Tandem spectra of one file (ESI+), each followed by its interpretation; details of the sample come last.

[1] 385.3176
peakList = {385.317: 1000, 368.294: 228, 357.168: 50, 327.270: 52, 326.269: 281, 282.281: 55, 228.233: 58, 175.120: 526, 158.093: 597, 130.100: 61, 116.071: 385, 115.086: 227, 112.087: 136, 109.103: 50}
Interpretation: C20H41N4O3+; most likely C20H40N4O3 as [M+H]+. No structure assigned. Confidence 0.99. Retention time: 331 s.
Ranked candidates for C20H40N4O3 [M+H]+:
C14:0 N-Acyl Arginine, CCCCCCCCCCCCCC(=O)NC(CCCN=C(N)N)C(=O)O: 0.21
not listed: 0.79
Peak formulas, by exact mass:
112.087: C5H10N3+
115.086: C5H11N2O+
116.071: C5H10NO2+
158.093: C6H12N3O2+
175.120: C6H15N4O2+
228.233: C14H30NO+ (C6H11N3O2 lost)
326.269: C19H36NO3+ (CH5N3 lost)
385.317: C20H41N4O3+ precursor

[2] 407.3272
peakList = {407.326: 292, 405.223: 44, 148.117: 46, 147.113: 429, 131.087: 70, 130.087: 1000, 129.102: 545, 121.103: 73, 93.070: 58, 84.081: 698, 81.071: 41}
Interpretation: C24H43N2O3+; most likely C24H42N2O3 as [M+H]+. No structure assigned. Confidence 0.96. Retention time: 332 s.
Peak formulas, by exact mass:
84.081: C5H10N+
93.070: C7H9+
129.102: C6H13N2O+
130.087: C6H12NO2+
147.113: C6H15N2O2+
407.326: C24H43N2O3+ precursor

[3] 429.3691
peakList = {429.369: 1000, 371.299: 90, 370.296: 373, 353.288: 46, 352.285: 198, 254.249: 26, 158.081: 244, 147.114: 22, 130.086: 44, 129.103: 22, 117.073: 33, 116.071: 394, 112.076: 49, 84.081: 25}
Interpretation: Ion formula probably C24H49N2O4+. Class: Carboxylic acids and derivatives. Confidence 0.69. Retention time: 334 s.
Peak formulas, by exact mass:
84.081: C5H10N+
112.076: C6H10NO+
116.071: C5H10NO2+
129.103: C6H13N2O+
130.086: C6H12NO2+
158.081: C7H12NO3+
254.249: C16H32NO+ (C8H17NO3 lost)
352.285: C21H38NO3+ (C3H11NO lost)
370.296: C21H40NO4+ (C3H9N lost)
429.369: C24H49N2O4+ precursor

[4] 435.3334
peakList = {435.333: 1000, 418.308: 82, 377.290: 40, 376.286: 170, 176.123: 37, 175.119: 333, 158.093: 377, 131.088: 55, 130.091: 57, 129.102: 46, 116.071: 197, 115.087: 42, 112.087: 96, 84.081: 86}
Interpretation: C24H43N4O3+; most likely C24H42N4O3 as [M+H]+. No structure assigned. Class: Carboxylic acids and derivatives. Confidence 0.96. Retention time: 337 s.
Peak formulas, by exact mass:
84.081: C5H10N+
112.087: C5H10N3+
115.087: C5H11N2O+
116.071: C5H10NO2+
129.102: C6H13N2O+
158.093: C6H12N3O2+
175.119: C6H15N4O2+
376.286: C23H38NO3+ (CH5N3 lost)
418.308: C24H40N3O3+ (NH3 lost)
435.333: C24H43N4O3+ precursor

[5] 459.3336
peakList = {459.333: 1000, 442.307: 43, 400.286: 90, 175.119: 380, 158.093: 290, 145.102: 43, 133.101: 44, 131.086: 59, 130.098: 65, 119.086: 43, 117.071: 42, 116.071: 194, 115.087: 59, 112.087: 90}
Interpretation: C26H43N4O3+; most likely C26H42N4O3 as [M+H]+. No structure assigned. Class: Carboxylic acids and derivatives. Confidence 0.99. Retention time: 339 s.
Peak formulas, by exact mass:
112.087: C5H10N3+
115.087: C5H11N2O+
116.071: C5H10NO2+
119.086: C9H11+
130.098: C5H12N3O+
131.086: C10H11+
133.101: C10H13+
145.102: C11H13+
158.093: C6H12N3O2+
175.119: C6H15N4O2+
400.286: C25H38NO3+ (CH5N3 lost)
442.307: C26H40N3O3+ (NH3 lost)
459.333: C26H43N4O3+ precursor

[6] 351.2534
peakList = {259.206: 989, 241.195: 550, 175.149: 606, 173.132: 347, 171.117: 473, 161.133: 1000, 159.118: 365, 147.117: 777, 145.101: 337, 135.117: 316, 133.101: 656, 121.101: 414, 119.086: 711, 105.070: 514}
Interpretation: Composition C21H35O4+; not identified further. Confidence 1.00. Retention time: 343 s.
Peak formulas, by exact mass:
105.070: C8H9+
119.086: C9H11+
121.101: C9H13+
133.101: C10H13+
135.117: C10H15+
145.101: C11H13+
147.117: C11H15+
159.118: C12H15+ (C9H20O4 lost)
161.133: C12H17+ (C9H18O4 lost)
171.117: C13H15+ (C8H20O4 lost)
173.132: C13H17+ (C8H18O4 lost)
175.149: C13H19+ (C8H16O4 lost)
241.195: C18H25+ (C3H10O4 lost)
259.206: C18H27O+ (C3H8O3 lost)

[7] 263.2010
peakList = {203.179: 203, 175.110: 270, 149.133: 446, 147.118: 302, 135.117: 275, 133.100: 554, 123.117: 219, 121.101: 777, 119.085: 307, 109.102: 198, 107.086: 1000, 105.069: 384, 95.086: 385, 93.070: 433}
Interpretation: Composition C17H27O2+; not identified further. Confidence 1.00. Retention time: 346 s.
Peak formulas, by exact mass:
93.070: C7H9+ (C10H18O2 lost)
95.086: C7H11+ (C10H16O2 lost)
105.069: C8H9+ (C9H18O2 lost)
107.086: C8H11+ (C9H16O2 lost)
109.102: C8H13+ (C9H14O2 lost)
119.085: C9H11+ (C8H16O2 lost)
121.101: C9H13+ (C8H14O2 lost)
123.117: C9H15+ (C8H12O2 lost)
133.100: C10H13+ (C7H14O2 lost)
135.117: C10H15+ (C7H12O2 lost)
147.118: C11H15+ (C6H12O2 lost)
149.133: C11H17+ (C6H10O2 lost)
203.179: C15H23+ (C2H4O2 lost)

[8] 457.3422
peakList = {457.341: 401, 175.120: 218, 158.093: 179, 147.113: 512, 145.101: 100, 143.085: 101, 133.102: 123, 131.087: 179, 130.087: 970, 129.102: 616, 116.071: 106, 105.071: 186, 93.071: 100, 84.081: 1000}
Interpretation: Level 3: C28H44N2O3 | [M+H]+ | FA 22:6 amide of lysine or isomer. Retention time: 349 s.
Peak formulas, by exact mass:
84.081: C5H10N+
93.071: C7H9+
105.071: C8H9+
129.102: C6H13N2O+
130.087: C6H12NO2+
133.102: C10H13+
143.085: C11H11+
145.101: C11H13+
147.113: C6H15N2O2+
457.341: C28H45N2O3+ precursor

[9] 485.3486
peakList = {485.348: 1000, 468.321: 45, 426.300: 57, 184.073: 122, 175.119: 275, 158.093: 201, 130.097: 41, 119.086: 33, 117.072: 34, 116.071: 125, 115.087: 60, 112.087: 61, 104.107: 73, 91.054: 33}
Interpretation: [M+H]+ of FA 22:6 amide of arginine, C28H44N4O3; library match, given at the level the spectrum supports. Retention time: 352 s.
Peak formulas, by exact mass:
91.054: C7H7+
112.087: C5H10N3+
115.087: C5H11N2O+
116.071: C5H10NO2+
119.086: C9H11+
130.097: C5H12N3O+
158.093: C6H12N3O2+
175.119: C6H15N4O2+
426.300: C27H40NO3+ (CH5N3 lost)
468.321: C28H42N3O3+ (NH3 lost)
485.348: C28H45N4O3+ precursor

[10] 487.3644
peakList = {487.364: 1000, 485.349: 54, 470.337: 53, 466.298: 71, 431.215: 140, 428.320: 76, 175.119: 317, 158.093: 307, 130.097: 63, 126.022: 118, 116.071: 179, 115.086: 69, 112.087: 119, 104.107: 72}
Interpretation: C28H47N4O3+; most likely C28H46N4O3 as [M+H]+. No structure assigned. Confidence 0.96. Retention time: 359 s.
Peak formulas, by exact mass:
104.107: C5H14NO+
112.087: C5H10N3+
115.086: C5H11N2O+
116.071: C5H10NO2+
130.097: C5H12N3O+
158.093: C6H12N3O2+
175.119: C6H15N4O2+
470.337: C28H44N3O3+ (NH3 lost)
487.364: C28H47N4O3+ precursor

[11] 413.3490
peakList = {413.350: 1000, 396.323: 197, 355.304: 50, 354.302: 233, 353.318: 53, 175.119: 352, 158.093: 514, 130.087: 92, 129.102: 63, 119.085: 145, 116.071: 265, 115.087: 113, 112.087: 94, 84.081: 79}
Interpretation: Level 2: C16:0 N-Acyl Arginine | C22H44N4O3 | [M+H]+ | CCCCCCCCCCCCCCCC(=O)NC(CCCN=C(N)N)C(=O)O Branching and double-bond position are not determined by this spectrum. Retention time: 359 s.
Peak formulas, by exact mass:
112.087: C5H10N3+
115.087: C5H11N2O+
116.071: C5H10NO2+
158.093: C6H12N3O2+
175.119: C6H15N4O2+
353.318: C21H41N2O2+ (CH4N2O lost)
354.302: C21H40NO3+ (CH5N3 lost)
396.323: C22H42N3O3+ (NH3 lost)
413.350: C22H45N4O3+ precursor

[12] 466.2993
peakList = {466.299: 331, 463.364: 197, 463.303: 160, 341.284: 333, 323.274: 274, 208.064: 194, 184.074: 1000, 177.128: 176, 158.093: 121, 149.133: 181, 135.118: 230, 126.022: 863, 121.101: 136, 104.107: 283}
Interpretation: Formula only (level 4): ion C26H44NO4S+; adduct uncertain. Retention time: 360 s.
Peak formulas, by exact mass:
104.107: C5H14NO+
121.101: C9H13+
126.022: C2H8NO3S+
135.118: C10H15+
149.133: C11H17+
177.128: C12H17O+
184.074: C9H12O4+•
208.064: C7H14NO4S+
323.274: C24H35+ (C2H9NO4S lost)
341.284: C24H37O+ (C2H7NO3S lost)
466.299: C26H44NO4S+ precursor

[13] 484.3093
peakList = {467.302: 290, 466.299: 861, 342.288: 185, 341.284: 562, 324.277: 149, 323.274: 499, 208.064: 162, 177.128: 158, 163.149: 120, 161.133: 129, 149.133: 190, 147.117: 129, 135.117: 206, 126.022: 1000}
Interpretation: Level 2: Taurolithocholic acid | C26H45NO5S | [M+H]+ | CC(CCC(=O)NCCS(=O)(=O)O)C1CCC2C3CCC4CC(O)CCC4(C)C3CCC12C Alternative with the same formula: CC(CCC(=O)NCCS(=O)(=O)O)C1CCC2C3CCC4CCCCC4(C)C3CC(O)C12C. Retention time: 361 s.
Peak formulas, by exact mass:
126.022: C2H8NO3S+
135.117: C10H15+
147.117: C11H15+
149.133: C11H17+
161.133: C12H17+
163.149: C12H19+
177.128: C12H17O+
208.064: C7H14NO4S+
323.274: C24H35+ (C2H11NO5S lost)
341.284: C24H37O+ (C2H9NO4S lost)
466.299: C26H44NO4S+ (H2O lost)

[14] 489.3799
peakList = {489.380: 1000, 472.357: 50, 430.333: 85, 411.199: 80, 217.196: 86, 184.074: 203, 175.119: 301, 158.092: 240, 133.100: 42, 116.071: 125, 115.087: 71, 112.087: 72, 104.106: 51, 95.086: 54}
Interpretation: C28H48N4O3, [M+H]+: FA 22:4 amide of arginine or an isomer (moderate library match). Retention time: 373 s.
Peak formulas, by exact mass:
95.086: C7H11+
112.087: C5H10N3+
115.087: C5H11N2O+
116.071: C5H10NO2+
158.092: C6H12N3O2+
175.119: C6H15N4O2+
217.196: C16H25+
430.333: C27H44NO3+ (CH5N3 lost)
489.380: C28H49N4O3+ precursor

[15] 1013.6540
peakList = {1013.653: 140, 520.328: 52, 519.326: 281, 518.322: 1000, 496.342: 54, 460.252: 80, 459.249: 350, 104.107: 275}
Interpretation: Composition C48H100N2NaO14P2+; not identified further. Confidence 0.99. Retention time: 395 s.
Peak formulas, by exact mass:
104.107: C5H14NO+
518.322: C24H50NNaO7P+
1013.653: C48H100N2NaO14P2+ precursor

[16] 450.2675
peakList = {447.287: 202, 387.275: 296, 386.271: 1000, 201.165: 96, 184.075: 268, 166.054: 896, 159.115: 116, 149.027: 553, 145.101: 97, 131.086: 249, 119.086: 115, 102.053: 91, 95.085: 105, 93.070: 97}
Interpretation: C25H40NO4S+; most likely C25H39NO4S as [M+H]+. No structure assigned. Confidence 0.97. Retention time: 395 s.
Peak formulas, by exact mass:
93.070: C7H9+
95.085: C7H11+
119.086: C9H11+
131.086: C10H11+
145.101: C11H13+
149.027: C5H9O3S+
166.054: C5H12NO3S+
201.165: C15H21+
386.271: C24H36NO3+ (CH4OS lost)

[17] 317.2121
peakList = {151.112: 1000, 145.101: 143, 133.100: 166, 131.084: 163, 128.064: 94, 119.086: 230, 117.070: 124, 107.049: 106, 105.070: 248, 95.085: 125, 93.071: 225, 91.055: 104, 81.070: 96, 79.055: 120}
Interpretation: Composition C20H29O3+; not identified further. Confidence 1.00. Retention time: 410 s.
Ranked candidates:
CCC=CCC1C(=O)C=CC1CC=CCC=CCCCC(=O)O as [M+H]+: 0.13
Prostaglandin J2, CCCCCC(O)C=CC1C(=O)C=CC1CC=CCCCC(=O)O as [M+H-H2O]+: 0.03
not listed: 0.84
Peak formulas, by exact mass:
79.055: C6H7+
81.070: C6H9+
91.055: C7H7+
93.071: C7H9+
95.085: C7H11+
105.070: C8H9+
107.049: C7H7O+
117.070: C9H9+
119.086: C9H11+ (C11H18O3 lost)
145.101: C11H13+ (C9H16O3 lost)
151.112: C10H15O+ (C10H14O2 lost)

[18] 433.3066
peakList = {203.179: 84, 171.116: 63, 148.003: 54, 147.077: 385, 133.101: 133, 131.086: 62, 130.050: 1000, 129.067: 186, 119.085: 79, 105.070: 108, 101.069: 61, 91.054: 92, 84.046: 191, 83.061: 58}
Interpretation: FA 20:4 amide of glutamine, C25H40N2O4, [M+H]+ (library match). The chain is known only by its carbons and double bonds. Retention time: 411 s.
Peak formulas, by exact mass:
83.061: C4H7N2+
91.054: C7H7+
105.070: C8H9+
119.085: C9H11+
129.067: C5H9N2O2+
130.050: C5H8NO3+
131.086: C10H11+
133.101: C10H13+
147.077: C5H11N2O3+
171.116: C13H15+
203.179: C15H23+

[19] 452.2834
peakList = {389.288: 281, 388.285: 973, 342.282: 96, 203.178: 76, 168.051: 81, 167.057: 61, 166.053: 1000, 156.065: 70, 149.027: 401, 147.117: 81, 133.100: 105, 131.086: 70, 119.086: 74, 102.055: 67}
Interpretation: C25H42NO4S+; most likely C25H41NO4S as [M+H]+. No structure assigned. Class: Carboxylic acids and derivatives. Confidence 0.96. Retention time: 414 s.
Peak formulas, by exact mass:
102.055: C4H8NO2+
119.086: C9H11+
131.086: C10H11+
147.117: C11H15+
149.027: C5H9O3S+
166.053: C5H12NO3S+
388.285: C24H38NO3+ (CH4OS lost)

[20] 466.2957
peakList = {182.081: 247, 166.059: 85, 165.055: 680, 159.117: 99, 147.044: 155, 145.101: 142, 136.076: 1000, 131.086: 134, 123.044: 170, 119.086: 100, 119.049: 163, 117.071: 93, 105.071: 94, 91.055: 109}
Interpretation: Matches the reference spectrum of FA 20:5 amide of tyrosine: C29H39NO4, ion [M+H]+. Retention time: 429 s.
Peak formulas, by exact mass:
91.055: C7H7+
105.071: C8H9+
117.071: C9H9+
119.049: C8H7O+
119.086: C9H11+
123.044: C7H7O2+
131.086: C10H11+
136.076: C8H10NO+
145.101: C11H13+
147.044: C9H7O2+
159.117: C12H15+
165.055: C9H9O3+
182.081: C9H12NO3+

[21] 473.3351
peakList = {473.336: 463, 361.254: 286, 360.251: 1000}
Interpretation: Unknown. Retention time: 433 s.

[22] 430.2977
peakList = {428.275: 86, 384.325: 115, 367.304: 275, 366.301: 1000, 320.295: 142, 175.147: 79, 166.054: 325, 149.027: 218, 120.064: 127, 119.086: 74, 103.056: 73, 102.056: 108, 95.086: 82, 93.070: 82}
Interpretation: C23H44NO4S+; most likely C23H43NO4S as [M+H]+. No structure assigned. Confidence 0.92. Retention time: 437 s.
Peak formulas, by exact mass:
93.070: C7H9+
95.086: C7H11+
102.056: C4H8NO2+
119.086: C9H11+
149.027: C5H9O3S+
166.054: C5H12NO3S+
320.295: C21H38NO+ (C2H6O3S lost)
366.301: C22H40NO3+ (CH4OS lost)

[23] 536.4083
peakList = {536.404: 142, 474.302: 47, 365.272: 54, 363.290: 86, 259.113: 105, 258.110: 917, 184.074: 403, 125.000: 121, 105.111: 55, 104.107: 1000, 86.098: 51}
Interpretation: C28H59NO6P+; most likely C28H58NO6P as [M+H]+. No structure assigned. Confidence 0.91. Retention time: 448 s.
Ranked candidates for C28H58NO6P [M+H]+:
CC(=CCOCC(O)COP(=O)([O-])OCC[N+](C)(C)C)CCCC(C)CCCC(C)CCCC(C)C (in silico): 0.17
not listed: 0.83
Peak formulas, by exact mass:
104.107: C5H14NO+
125.000: C2H6O4P+
184.074: C5H15NO4P+
258.110: C8H21NO6P+
536.404: C28H59NO6P+ precursor

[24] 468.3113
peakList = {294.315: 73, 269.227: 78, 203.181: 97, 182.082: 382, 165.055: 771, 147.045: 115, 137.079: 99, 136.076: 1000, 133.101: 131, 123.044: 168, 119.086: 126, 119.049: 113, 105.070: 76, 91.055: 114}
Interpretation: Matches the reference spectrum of FA 20:4 amide of tyrosine: C29H41NO4, ion [M+H]+. Retention time: 451 s.
Peak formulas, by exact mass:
91.055: C7H7+
105.070: C8H9+
119.049: C8H7O+
119.086: C9H11+
123.044: C7H7O2+
133.101: C10H13+
136.076: C8H10NO+
147.045: C9H7O2+
165.055: C9H9O3+
182.082: C9H12NO3+
203.181: C15H23+
269.227: C20H29+ (C9H13NO4 lost)

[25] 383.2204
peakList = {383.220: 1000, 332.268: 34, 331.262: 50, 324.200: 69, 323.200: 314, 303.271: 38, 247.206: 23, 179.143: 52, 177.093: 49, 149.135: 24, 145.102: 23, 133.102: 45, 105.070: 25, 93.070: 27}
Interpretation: C22H32NaO4+; most likely C22H32O4 as [M+Na]+. No structure assigned. Confidence 0.95. Retention time: 451 s.
Peak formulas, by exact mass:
93.070: C7H9+
105.070: C8H9+
145.102: C11H13+
179.143: C12H19O+
247.206: C17H27O+ (C5H5NaO3 lost)
323.200: C20H28NaO2+ (C2H4O2 lost)
383.220: C22H32NaO4+ precursor

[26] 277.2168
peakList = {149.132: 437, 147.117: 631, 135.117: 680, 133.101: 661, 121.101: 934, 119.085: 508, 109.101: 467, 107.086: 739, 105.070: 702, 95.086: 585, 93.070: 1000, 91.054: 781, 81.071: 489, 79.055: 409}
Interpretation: Composition C18H29O2+; not identified further. Confidence 1.00. Retention time: 452 s.
Peak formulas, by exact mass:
79.055: C6H7+ (C12H22O2 lost)
81.071: C6H9+ (C12H20O2 lost)
91.054: C7H7+ (C11H22O2 lost)
93.070: C7H9+ (C11H20O2 lost)
95.086: C7H11+ (C11H18O2 lost)
105.070: C8H9+ (C10H20O2 lost)
107.086: C8H11+ (C10H18O2 lost)
109.101: C8H13+ (C10H16O2 lost)
119.085: C9H11+ (C9H18O2 lost)
121.101: C9H13+ (C9H16O2 lost)
133.101: C10H13+ (C8H16O2 lost)
135.117: C10H15+ (C8H14O2 lost)
147.117: C11H15+ (C7H14O2 lost)
149.132: C11H17+ (C7H12O2 lost)

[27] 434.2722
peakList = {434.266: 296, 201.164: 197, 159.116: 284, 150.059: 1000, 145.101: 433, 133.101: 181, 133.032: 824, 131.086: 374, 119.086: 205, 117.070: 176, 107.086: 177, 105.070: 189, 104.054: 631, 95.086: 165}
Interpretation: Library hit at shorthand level: FA 20:5 amide of methionine | C25H39NO3S | [M+H]+. Retention time: 456 s.
Peak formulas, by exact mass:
95.086: C7H11+
104.054: C4H10NS+
105.070: C8H9+
107.086: C8H11+
117.070: C9H9+
119.086: C9H11+
131.086: C10H11+
133.032: C5H9O2S+
133.101: C10H13+
145.101: C11H13+
150.059: C5H12NO2S+
159.116: C12H15+
201.164: C15H21+

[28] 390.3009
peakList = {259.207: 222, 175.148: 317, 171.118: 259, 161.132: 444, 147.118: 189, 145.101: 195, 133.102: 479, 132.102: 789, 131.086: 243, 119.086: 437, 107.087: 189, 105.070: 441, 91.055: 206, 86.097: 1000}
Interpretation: Tentative: FA 18:4 amide of leucine (C24H39NO3, [M+H]+). Retention time: 456 s.
Peak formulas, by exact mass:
86.097: C5H12N+
91.055: C7H7+
105.070: C8H9+
119.086: C9H11+
131.086: C10H11+
132.102: C6H14NO2+
133.102: C10H13+
145.101: C11H13+
147.118: C11H15+
171.118: C13H15+
175.148: C13H19+
259.207: C18H27O+ (C6H13NO2 lost)

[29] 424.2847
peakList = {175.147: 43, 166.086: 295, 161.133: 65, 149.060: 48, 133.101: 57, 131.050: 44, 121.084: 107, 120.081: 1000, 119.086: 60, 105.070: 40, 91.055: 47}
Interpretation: C27H38NO3+; most likely C27H37NO3 as [M+H]+. No structure assigned. Confidence 0.95. Retention time: 458 s.
Peak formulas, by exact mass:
91.055: C7H7+
105.070: C8H9+
119.086: C9H11+
120.081: C8H10N+
131.050: C9H7O+
133.101: C10H13+
149.060: C9H9O2+
161.133: C12H17+
166.086: C9H12NO2+

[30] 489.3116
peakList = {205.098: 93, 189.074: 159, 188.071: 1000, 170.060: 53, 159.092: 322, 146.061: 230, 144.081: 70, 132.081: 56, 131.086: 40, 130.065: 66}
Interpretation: Lipid FA 20:5 amide of tryptophan (C31H40N2O3, [M+H]+), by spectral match. Retention time: 464 s.
Peak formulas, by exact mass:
130.065: C9H8N+
131.086: C10H11+
132.081: C9H10N+
144.081: C10H10N+
146.061: C9H8NO+
159.092: C10H11N2+
170.060: C11H8NO+
188.071: C11H10NO2+
205.098: C11H13N2O2+

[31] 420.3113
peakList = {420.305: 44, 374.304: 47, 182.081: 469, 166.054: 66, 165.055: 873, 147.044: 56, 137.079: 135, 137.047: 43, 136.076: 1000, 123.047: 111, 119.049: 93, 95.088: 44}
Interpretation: Putatively Tyr-C16:0 (C25H41NO4, [M+H]+): C(CCCCC)CCCCCCCCCC(=O)NC(Cc1ccc(O)cc1)C(=O)O Branching and double-bond position are not determined by this spectrum. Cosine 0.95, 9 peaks. Retention time: 465 s.
Peak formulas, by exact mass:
119.049: C8H7O+
136.076: C8H10NO+
147.044: C9H7O2+
165.055: C9H9O3+
182.081: C9H12NO3+

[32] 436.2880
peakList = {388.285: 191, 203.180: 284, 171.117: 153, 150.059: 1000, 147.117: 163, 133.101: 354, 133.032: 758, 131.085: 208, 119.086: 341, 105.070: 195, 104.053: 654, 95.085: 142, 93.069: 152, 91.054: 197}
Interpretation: C25H42NO3S+; most likely C25H41NO3S as [M+H]+. No structure assigned. Confidence 0.99. Retention time: 478 s.
Peak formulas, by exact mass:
91.054: C7H7+
93.069: C7H9+
95.085: C7H11+
104.053: C4H10NS+
105.070: C8H9+
119.086: C9H11+
131.085: C10H11+
133.032: C5H9O2S+
133.101: C10H13+
147.117: C11H15+
150.059: C5H12NO2S+
171.117: C13H15+
203.180: C15H23+
388.285: C24H38NO3+ (CH4S lost)

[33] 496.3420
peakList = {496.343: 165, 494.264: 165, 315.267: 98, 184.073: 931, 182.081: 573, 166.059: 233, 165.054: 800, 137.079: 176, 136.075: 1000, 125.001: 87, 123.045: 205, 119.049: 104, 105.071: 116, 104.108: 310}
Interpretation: C31H45NO4, [M+H]+: FA 22:4 amide of tyrosine or an isomer (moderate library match). Retention time: 480 s.
Peak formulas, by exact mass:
105.071: C8H9+
119.049: C8H7O+
123.045: C7H7O2+
136.075: C8H10NO+
165.054: C9H9O3+
182.081: C9H12NO3+
496.343: C31H46NO4+ precursor

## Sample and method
Sample origin: Kyphosus
Acquired on: maXis
Run details: method: polar C18, ESI positive, DDA, maXis HD; extract: 50% MeOH/H2O; gut section: midgut 1; material: gut digesta
Title: Fishgut Samples from Kona June 2019
Keywords: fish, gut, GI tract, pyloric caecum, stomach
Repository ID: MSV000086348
